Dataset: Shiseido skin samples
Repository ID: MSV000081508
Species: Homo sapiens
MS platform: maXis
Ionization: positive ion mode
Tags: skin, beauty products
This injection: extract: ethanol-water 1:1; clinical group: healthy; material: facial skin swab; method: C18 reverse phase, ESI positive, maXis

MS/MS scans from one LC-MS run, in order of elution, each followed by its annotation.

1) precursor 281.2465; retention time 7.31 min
[281.248,781] [C18H33O2+ precursor] [264.242,265] [263.235,1000] [C18H31O+ (H2O lost)] [246.231,175] [245.227,925] [C18H29+ (2 H2O lost)] [207.178,184] [193.160,279] [C13H21O+ (C5H12O lost)] [189.167,257] [181.157,327] [C12H21O+ (C6H12O lost)] [179.142,511] [C12H19O+ (C6H14O lost)] [175.146,254] [171.136,224] [165.163,407] [C12H21+ (C6H12O2 lost)] [151.112,339] [C10H15O+ (C8H18O lost)] [139.147,294] [C10H19+ (C8H14O2 lost)] [139.110,330] [135.119,255] [C10H15+ (C8H18O2 lost)] [119.082,312] [111.122,235] [97.101,604] [C7H13+ (C11H20O2 lost)] [91.054,307] [C7H7+ (C11H26O2 lost)] [83.084,235] [C6H11+ (C12H22O2 lost)]
ID: Composition C18H33O2+; not identified further.

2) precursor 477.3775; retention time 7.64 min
[475.293,104] [460.165,14] [458.140,50] [419.240,57] [411.294,32] [377.366,32] [311.190,78] [295.256,12] [288.816,28] [286.338,57] [284.259,152] [283.262,1000] [C18H35O2+ (C8H18O5 lost)] [255.236,146] [203.024,67]
ID: Composition C26H53O7+; not identified further. This ion alone may not settle the call.

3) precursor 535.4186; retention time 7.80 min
[535.425,152] [C29H59O8+ precursor] [509.623,22] [474.390,30] [469.349,18] [430.358,73] [429.361,48] [C25H49O5+ (C4H10O3 lost)] [385.320,31] [314.300,23] [313.299,34] [312.300,172] [311.293,1000] [C20H39O2+] [298.278,42] [297.278,71] [C19H37O2+] [275.240,20] [274.877,17] [254.149,22] [207.126,19] [177.114,17] [176.026,20] [163.095,32] [133.086,64] [101.062,23]
ID: Likely formula C29H58O8 ([M+H]+, ion C29H59O8+). Class: Glycerolipids.

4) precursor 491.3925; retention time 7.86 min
[491.387,39] [488.837,12] [488.330,16] [474.388,13] [473.389,64] [C27H53O6+ (H2O lost)] [438.821,11] [430.357,40] [429.363,81] [387.342,12] [385.328,121] [C23H45O4+ (C4H10O3 lost)] [373.324,12] [354.885,11] [341.302,15] [313.298,45] [312.297,223] [311.347,18] [311.293,1000] [C20H39O2+ (C7H16O5 lost)] [311.258,25] [289.127,14] [218.936,12] [145.090,30] [95.086,14]
ID: Likely formula C27H54O7 ([M+H]+, ion C27H55O7+). Class: Glycerolipids.
Structure candidates for C27H54O7 [M+H]+, most likely first: 30% 2-[2,3-bis(2-hydroxyethoxy)propoxy]ethyl octadecanoate, CCCCCCCCCCCCCCCCCC(=O)OCCOCC(COCCO)OCCO | 8% CCCCCCCCCCCCCCCCCC(=O)OCCOCC(O)COCCOCCO (in silico) | 62% not listed

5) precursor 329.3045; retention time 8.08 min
[311.293,939] [C20H39O2+ (H2O lost)] [303.281,187] [276.264,166] [275.258,795] [C16H35O3+ (C4H6 lost)] [269.190,140] [259.252,254] [257.290,201] [257.249,1000] [C16H33O2+ (C4H8O lost)] [257.187,166] [240.220,55] [239.220,124] [219.211,130] [149.139,148] [139.078,128] [123.118,164] [C9H15+] [103.074,339] [C5H11O2+]
ID: Composition C20H41O3+; not identified further. Class: Fatty Acyls.
Structure candidates for C20H40O3 [M+H]+, most likely first: 30% Glycol stearate, CCCCCCCCCCCCCCCCCC(=O)OCCO | 7% 2-hydroxybutyl hexadecanoate, CCCCCCCCCCCCCCCC(=O)OCC(O)CC | 4% 1-hydroxybutan-2-yl hexadecanoate, CCCCCCCCCCCCCCCC(=O)OC(CC)CO | 59% not listed
